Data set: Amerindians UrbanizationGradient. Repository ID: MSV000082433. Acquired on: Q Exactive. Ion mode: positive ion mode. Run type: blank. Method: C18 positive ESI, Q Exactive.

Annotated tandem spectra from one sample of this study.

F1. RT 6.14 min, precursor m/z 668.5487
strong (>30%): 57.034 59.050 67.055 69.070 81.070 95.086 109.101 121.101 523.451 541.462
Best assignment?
Likely formula C39H70O7 ([M+NH4]+, ion C39H74NO7+). Estimated probability 0.90.
Peak assignments: 541.462: C36H61O3+; 523.451: C36H59O2+; 109.101: C8H13+; 95.086: C7H11+; 81.070: C6H9+; 69.070: C5H9+; 67.055: C5H7+; 59.050: C3H7O+; 57.034: C3H5O+

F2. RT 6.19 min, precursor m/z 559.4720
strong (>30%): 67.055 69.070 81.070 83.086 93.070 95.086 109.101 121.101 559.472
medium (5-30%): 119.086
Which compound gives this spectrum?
Best ion formula, uncertain: C36H63O4+. Estimated probability 0.82.
Peak assignments: 559.472: C36H63O4+ precursor; 119.086: C9H11+; 109.101: C8H13+; 95.086: C7H11+; 93.070: C7H9+; 83.086: C6H11+; 81.070: C6H9+; 69.070: C5H9+; 67.055: C5H7+

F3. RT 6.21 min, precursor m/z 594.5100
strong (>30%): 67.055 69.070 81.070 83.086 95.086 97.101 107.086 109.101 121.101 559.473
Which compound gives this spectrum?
Composition C36H68NO5+; not identified further. Estimated probability 0.93.
Peak assignments: 559.473: C36H63O4+ loss of H2O + NH3; 109.101: C8H13+; 107.086: C8H11+; 97.101: C7H13+; 95.086: C7H11+; 83.086: C6H11+; 81.070: C6H9+; 69.070: C5H9+; 67.055: C5H7+

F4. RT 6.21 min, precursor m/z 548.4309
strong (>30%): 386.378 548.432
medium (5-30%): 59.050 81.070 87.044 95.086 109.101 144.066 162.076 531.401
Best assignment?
Best ion formula, uncertain: C33H58NO5+. Estimated probability 0.78.
Peak assignments: 548.432: C33H58NO5+ precursor; 531.401: C33H55O5+ loss of NH3; 386.378: C27H48N+; 162.076: C6H12NO4+; 144.066: C6H10NO3+; 109.101: C8H13+; 95.086: C7H11+; 87.044: C4H7O2+; 81.070: C6H9+; 59.050: C3H7O+

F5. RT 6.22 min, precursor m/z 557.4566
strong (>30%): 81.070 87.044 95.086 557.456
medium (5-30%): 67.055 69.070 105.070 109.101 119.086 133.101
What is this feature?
Composition C36H61O4+; not identified further. Estimated probability 1.00.
Peak assignments: 557.456: C36H61O4+ precursor; 119.086: C9H11+; 109.101: C8H13+; 105.070: C8H9+; 95.086: C7H11+; 87.044: C4H7O2+; 81.070: C6H9+; 69.070: C5H9+; 67.055: C5H7+

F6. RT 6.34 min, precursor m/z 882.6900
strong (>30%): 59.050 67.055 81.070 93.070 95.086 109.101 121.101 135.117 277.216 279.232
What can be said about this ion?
C51H97NO8P+ fits the precursor and fragments; [M+H]+ of C51H96NO8P. Structure not assigned.
Peak assignments: 279.232: C18H31O2+; 277.216: C18H29O2+; 109.101: C8H13+; 95.086: C7H11+; 93.070: C7H9+; 81.070: C6H9+; 67.055: C5H7+; 59.050: C3H7O+

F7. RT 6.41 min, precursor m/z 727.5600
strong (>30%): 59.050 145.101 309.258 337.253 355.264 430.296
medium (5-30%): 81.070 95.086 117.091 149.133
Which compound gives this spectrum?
Likely formula C44H71NO6 ([M+NH4]+, ion C44H75N2O6+). Estimated probability 0.95.
Peak assignments: 430.296: C26H40NO4+; 355.264: C24H35O2+; 337.253: C24H33O+; 309.258: C23H33+; 149.133: C11H17+; 145.101: C11H13+; 117.091: C6H13O2+; 95.086: C7H11+; 81.070: C6H9+; 59.050: C3H7O+

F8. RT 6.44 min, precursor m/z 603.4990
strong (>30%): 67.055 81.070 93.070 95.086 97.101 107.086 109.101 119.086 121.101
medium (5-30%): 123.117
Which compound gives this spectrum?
Best ion formula, uncertain: C38H67O5+. Estimated probability 0.78.
Peak assignments: 123.117: C9H15+; 119.086: C9H11+; 109.101: C8H13+; 107.086: C8H11+; 97.101: C7H13+; 95.086: C7H11+; 93.070: C7H9+; 81.070: C6H9+; 67.055: C5H7+

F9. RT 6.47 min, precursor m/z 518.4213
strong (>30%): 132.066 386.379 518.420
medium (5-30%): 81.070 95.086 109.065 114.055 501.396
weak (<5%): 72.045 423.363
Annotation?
Composition C32H56NO4+; not identified further. Estimated probability 0.93.
Peak assignments: 518.420: C32H56NO4+ precursor; 501.396: C32H53O4+ loss of NH3; 423.363: C30H47O+ loss of C2H9NO3; 386.379: C27H48N+; 132.066: C5H10NO3+; 114.055: C5H8NO2+; 109.065: C7H9O+; 95.086: C7H11+; 81.070: C6H9+; 72.045: C3H6NO+

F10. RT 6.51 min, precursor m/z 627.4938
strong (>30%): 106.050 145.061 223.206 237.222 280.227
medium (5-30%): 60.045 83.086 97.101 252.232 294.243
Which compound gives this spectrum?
Likely formula C35H66N2O7 ([M+H]+, ion C35H67N2O7+). Estimated probability 0.97.
Possible structures for C35H66N2O7 [M+H]+ (probability): CC(C)CCCCCCCCCCCC(=O)OC(CCCCCCCCCC(C)C)CC(=O)NCC(=O)NC(CO)C(=O)O (in silico) 11%; CCCCCCCCCCCCCCC(=O)OC(CCCCCCC)CCCCCCC(=O)NCC(=O)NC(CO)C(=O)O 7%; something else 82%
Peak assignments: 294.243: C18H32NO2+; 280.227: C17H30NO2+; 252.232: C16H30NO+; 237.222: C16H29O+; 223.206: C15H27O+; 145.061: C5H9N2O3+; 106.050: C3H8NO3+; 97.101: C7H13+; 83.086: C6H11+; 60.045: C2H6NO+

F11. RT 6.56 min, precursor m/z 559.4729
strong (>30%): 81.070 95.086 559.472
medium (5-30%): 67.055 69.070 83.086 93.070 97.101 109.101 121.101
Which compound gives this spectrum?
Level 4: C36H63O4+.
Peak assignments: 559.472: C36H63O4+ precursor; 109.101: C8H13+; 97.101: C7H13+; 95.086: C7H11+; 93.070: C7H9+; 83.086: C6H11+; 81.070: C6H9+; 69.070: C5H9+; 67.055: C5H7+

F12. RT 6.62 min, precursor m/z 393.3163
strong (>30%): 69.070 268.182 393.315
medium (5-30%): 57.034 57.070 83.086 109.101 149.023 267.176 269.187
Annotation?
Composition C28H41O+; not identified further. Estimated probability 0.91.
Possible structures for C28H40O [M+H]+ (probability): CC(C)C(C)C=CC(C)C1CC=C2C3=C(CCC21C)C1(C)CCC(=O)C=C1CC3 (in silico) 10%; something else 90%
Peak assignments: 393.315: C28H41O+ precursor; 268.182: C19H24O+•; 267.176: C19H23O+; 109.101: C8H13+; 83.086: C6H11+; 69.070: C5H9+; 57.070: C4H9+; 57.034: C3H5O+

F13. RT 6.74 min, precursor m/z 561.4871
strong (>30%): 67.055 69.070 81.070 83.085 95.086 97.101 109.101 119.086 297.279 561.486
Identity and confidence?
Composition C36H65O4+; not identified further. Estimated probability 1.00.
Peak assignments: 561.486: C36H65O4+ precursor; 297.279: C19H37O2+; 119.086: C9H11+; 109.101: C8H13+; 97.101: C7H13+; 95.086: C7H11+; 83.085: C6H11+; 81.070: C6H9+; 69.070: C5H9+; 67.055: C5H7+

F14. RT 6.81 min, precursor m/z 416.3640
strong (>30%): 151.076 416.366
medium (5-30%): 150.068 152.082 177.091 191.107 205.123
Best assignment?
No confident match or formula.

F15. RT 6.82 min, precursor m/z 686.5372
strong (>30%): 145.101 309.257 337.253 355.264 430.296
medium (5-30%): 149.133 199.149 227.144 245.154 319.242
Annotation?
Likely formula C42H71NO6 ([M+H]+, ion C42H72NO6+). Estimated probability 0.94.
Possible structures for C42H71NO6 [M+H]+ (probability): CCCCCCCCCCCCCCCC(=O)OC1CCC2(C)C(CCC3C2CC(=O)C2(C)C(C(C)CCC(=O)NCC(=O)O)CCC32)C1 (in silico) 18%; something else 82%
Peak assignments: 430.296: C26H40NO4+; 355.264: C24H35O2+; 337.253: C24H33O+; 319.242: C24H31+; 309.257: C23H33+; 245.154: C16H21O2+; 227.144: C16H19O+; 199.149: C15H19+; 149.133: C11H17+; 145.101: C11H13+

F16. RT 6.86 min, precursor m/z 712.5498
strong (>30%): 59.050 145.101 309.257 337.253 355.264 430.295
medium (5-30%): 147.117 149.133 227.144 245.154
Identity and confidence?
Likely formula C44H73NO6 ([M+H]+, ion C44H74NO6+). Estimated probability 0.94.
Possible structures for C44H73NO6 [M+H]+ (probability): CCCCCCCCC=CCCCCCCCC(=O)OC1CCC2(C)C(CCC3C2CC(=O)C2(C)C(C(C)CCC(=O)NCC(=O)O)CCC32)C1 (in silico) 19%; something else 81%
Peak assignments: 430.295: C26H40NO4+; 355.264: C24H35O2+; 337.253: C24H33O+; 309.257: C23H33+; 245.154: C16H21O2+; 227.144: C16H19O+; 149.133: C11H17+; 145.101: C11H13+; 59.050: C3H7O+

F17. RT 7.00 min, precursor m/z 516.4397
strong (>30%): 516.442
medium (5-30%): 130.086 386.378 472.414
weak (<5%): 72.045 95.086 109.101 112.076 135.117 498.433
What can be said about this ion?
Best ion formula, uncertain: C33H58NO3+. Estimated probability 0.59.
Peak assignments: 516.442: C33H58NO3+ precursor; 498.433: C33H56NO2+ loss of H2O; 472.414: C31H54NO2+ loss of C2H4O; 386.378: C27H48N+; 130.086: C6H12NO2+; 112.076: C6H10NO+; 109.101: C8H13+; 95.086: C7H11+; 72.045: C3H6NO+

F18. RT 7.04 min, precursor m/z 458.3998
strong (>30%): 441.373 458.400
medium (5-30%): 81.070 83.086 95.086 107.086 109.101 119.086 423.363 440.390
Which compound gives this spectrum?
Composition C30H52NO2+; not identified further. Estimated probability 1.00.
Peak assignments: 458.400: C30H52NO2+ precursor; 441.373: C30H49O2+ loss of NH3; 440.390: C30H50NO+ loss of H2O; 423.363: C30H47O+ loss of H2O + NH3; 119.086: C9H11+; 109.101: C8H13+; 107.086: C8H11+; 95.086: C7H11+; 83.086: C6H11+; 81.070: C6H9+

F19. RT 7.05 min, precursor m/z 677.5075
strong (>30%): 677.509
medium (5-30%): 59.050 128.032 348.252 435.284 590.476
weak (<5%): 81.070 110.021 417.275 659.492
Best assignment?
Likely formula C37H70N2O7 ([M+Na]+, ion C37H70N2NaO7+). Likely class: Carboxylic acids and derivatives. Estimated probability 0.98.
Possible structures for C37H70N2O7 [M+Na]+ (probability): CC(C)CCCCCCCCCCCC(=O)OC(CCCCCCCCCCCC(C)C)CC(=O)NCC(=O)NC(CO)C(=O)O 44%; NAGlySer 15:0/17:0, CCCCCCCCCCCCCCC(=O)OC(CCCCCCCC)CCCCCCCC(=O)NCC(=O)NC(CO)C(=O)O 16%; CCCC(C)CCCCCCCCCC(CC(=O)NCC(=O)NC(CO)C(=O)O)OC(=O)CCCCCCCCCCCC(C)C 5%; something else 35%
Peak assignments: 677.509: C37H70N2NaO7+ precursor; 435.284: C22H40N2NaO5+; 417.275: C22H38N2NaO4+; 128.032: C3H7NNaO3+; 110.021: C3H5NNaO2+; 81.070: C6H9+; 59.050: C3H7O+

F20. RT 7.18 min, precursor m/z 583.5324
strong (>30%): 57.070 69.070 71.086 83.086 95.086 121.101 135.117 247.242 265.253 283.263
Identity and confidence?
Likely formula C36H70O5 ([M+H]+, ion C36H71O5+). Estimated probability 0.91.
Possible structures for C36H70O5 [M+H]+ (probability): 12-(12-hydroxyoctadecanoyloxy)octadecanoic acid, CCCCCCC(O)CCCCCCCCCCC(=O)OC(CCCCCC)CCCCCCCCCCC(=O)O 16%; 12-(7-hydroxyoctadecanoyloxy)octadecanoic acid, CCCCCCCCCCCC(O)CCCCCC(=O)OC(CCCCCC)CCCCCCCCCCC(=O)O 5%; 8-hydroxyoctadecanoyl 8-hydroxyoctadecanoate, CCCCCCCCCCC(O)CCCCCCC(=O)OC(=O)CCCCCCC(O)CCCCCCCCCC 3%; something else 76%
Peak assignments: 283.263: C18H35O2+; 265.253: C18H33O+; 247.242: C18H31+; 95.086: C7H11+; 83.086: C6H11+; 71.086: C5H11+; 69.070: C5H9+; 57.070: C4H9+

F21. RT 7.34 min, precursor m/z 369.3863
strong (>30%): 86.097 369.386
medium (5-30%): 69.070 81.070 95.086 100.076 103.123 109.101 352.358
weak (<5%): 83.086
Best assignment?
Likely formula C23H48N2O ([M+H]+, ion C23H49N2O+). Likely class: Fatty Acyls. Estimated probability 0.98.
Possible structures for C23H48N2O [M+H]+ (probability): N-(5-aminopentyl)octadecanamide, CCCCCCCCCCCCCCCCCC(=O)NCCCCCN (in silico) 12%; something else 88%
Peak assignments: 369.386: C23H49N2O+ precursor; 352.358: C23H46NO+ loss of NH3; 109.101: C8H13+; 103.123: C5H15N2+; 100.076: C5H10NO+; 95.086: C7H11+; 86.097: C5H12N+; 83.086: C6H11+; 81.070: C6H9+; 69.070: C5H9+

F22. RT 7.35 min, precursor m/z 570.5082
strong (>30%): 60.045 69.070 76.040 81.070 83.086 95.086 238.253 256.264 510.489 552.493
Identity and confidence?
Likely formula C34H67NO5 ([M+H]+, ion C34H68NO5+). Estimated probability 0.99.
Peak assignments: 510.489: C32H64NO3+ loss of C2H4O2; 256.264: C16H34NO+; 238.253: C16H32N+; 95.086: C7H11+; 83.086: C6H11+; 81.070: C6H9+; 76.040: C2H6NO2+; 69.070: C5H9+; 60.045: C2H6NO+

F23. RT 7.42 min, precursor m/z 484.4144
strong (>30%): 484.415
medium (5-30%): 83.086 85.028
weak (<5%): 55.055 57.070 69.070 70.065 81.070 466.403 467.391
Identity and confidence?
Composition C32H54NO2+; not identified further. Estimated probability 0.93.
Peak assignments: 484.415: C32H54NO2+ precursor; 467.391: C32H51O2+ loss of NH3; 466.403: C32H52NO+ loss of H2O; 85.028: C4H5O2+; 83.086: C6H11+; 81.070: C6H9+; 70.065: C4H8N+; 69.070: C5H9+; 57.070: C4H9+; 55.055: C4H7+

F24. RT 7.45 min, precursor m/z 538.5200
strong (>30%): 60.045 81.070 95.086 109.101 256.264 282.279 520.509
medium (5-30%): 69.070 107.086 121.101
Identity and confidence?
Lipid Cer 34:1;O2 (C34H67NO3, [M+H]+); chains and positions are not fixed. Estimated probability 0.90.
Peak assignments: 520.509: C34H66NO2+ loss of H2O; 282.279: C18H36NO+; 256.264: C16H34NO+; 109.101: C8H13+; 107.086: C8H11+; 95.086: C7H11+; 81.070: C6H9+; 69.070: C5H9+; 60.045: C2H6NO+

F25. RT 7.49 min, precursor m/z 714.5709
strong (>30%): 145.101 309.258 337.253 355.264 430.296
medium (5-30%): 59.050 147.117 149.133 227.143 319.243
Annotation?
Likely formula C44H75NO6 ([M+H]+, ion C44H76NO6+). Estimated probability 0.95.
Possible structures for C44H75NO6 [M+H]+ (probability): CCCCCCCCCCCCCCCCCC(=O)OC1CCC2(C)C(CCC3C2CC(=O)C2(C)C(C(C)CCC(=O)NCC(=O)O)CCC32)C1 (in silico) 15%; something else 85%
Peak assignments: 430.296: C26H40NO4+; 355.264: C24H35O2+; 337.253: C24H33O+; 319.243: C24H31+; 309.258: C23H33+; 227.143: C16H19O+; 149.133: C11H17+; 145.101: C11H13+; 59.050: C3H7O+

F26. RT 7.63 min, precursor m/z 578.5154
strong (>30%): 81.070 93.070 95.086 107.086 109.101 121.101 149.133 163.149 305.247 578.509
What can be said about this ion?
Likely formula C36H64O4 ([M+NH4]+, ion C36H68NO4+). Estimated probability 0.97.
Peak assignments: 578.509: C36H68NO4+ precursor; 305.247: C20H33O2+; 163.149: C12H19+; 149.133: C11H17+; 109.101: C8H13+; 107.086: C8H11+; 95.086: C7H11+; 93.070: C7H9+; 81.070: C6H9+

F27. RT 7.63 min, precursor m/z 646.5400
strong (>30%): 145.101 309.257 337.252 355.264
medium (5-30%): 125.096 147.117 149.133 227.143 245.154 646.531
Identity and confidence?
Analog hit: *OC1CCC2(C)C(CCC3C2CC(=O)C2(C)C(C(C)CCC(=O)O)CCC32)C1 with * = one 18:1 acyl chain | [M+NH4]+ | delta -26.0157 | -C2H2. That gives C40H68O5 ([M+NH4]+). Probably C2H2 fewer; the site is not known. The link is tentative.
Peak assignments: 355.264: C24H35O2+; 337.252: C24H33O+; 309.257: C23H33+; 245.154: C16H21O2+; 227.143: C16H19O+; 149.133: C11H17+; 145.101: C11H13+; 125.096: C8H13O+

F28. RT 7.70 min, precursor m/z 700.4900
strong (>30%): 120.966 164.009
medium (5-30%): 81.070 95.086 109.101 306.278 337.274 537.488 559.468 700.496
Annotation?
Likely formula C36H72NO8P ([M+Na]+, ion C36H72NNaO8P+). Estimated probability 0.96.
Peak assignments: 700.496: C36H72NNaO8P+ precursor; 559.468: C34H64NaO4+; 164.009: C2H8NNaO4P+; 109.101: C8H13+; 95.086: C7H11+; 81.070: C6H9+

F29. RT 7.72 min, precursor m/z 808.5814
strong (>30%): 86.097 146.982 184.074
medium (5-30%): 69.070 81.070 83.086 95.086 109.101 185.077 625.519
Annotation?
Best ion formula, uncertain: C44H84NNaO8P+. Estimated probability 0.52.
Peak assignments: 146.982: C2H5NaO4P+; 109.101: C8H13+; 95.086: C7H11+; 86.097: C5H12N+; 83.086: C6H11+; 81.070: C6H9+; 69.070: C5H9+

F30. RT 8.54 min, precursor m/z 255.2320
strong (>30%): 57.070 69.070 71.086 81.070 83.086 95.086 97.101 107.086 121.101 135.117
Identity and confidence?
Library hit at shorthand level: FA 16:1 | C16H30O2 | [M+H]+.
Peak assignments: 107.086: C8H11+; 97.101: C7H13+; 95.086: C7H11+; 83.086: C6H11+; 81.070: C6H9+; 71.086: C5H11+; 69.070: C5H9+; 57.070: C4H9+
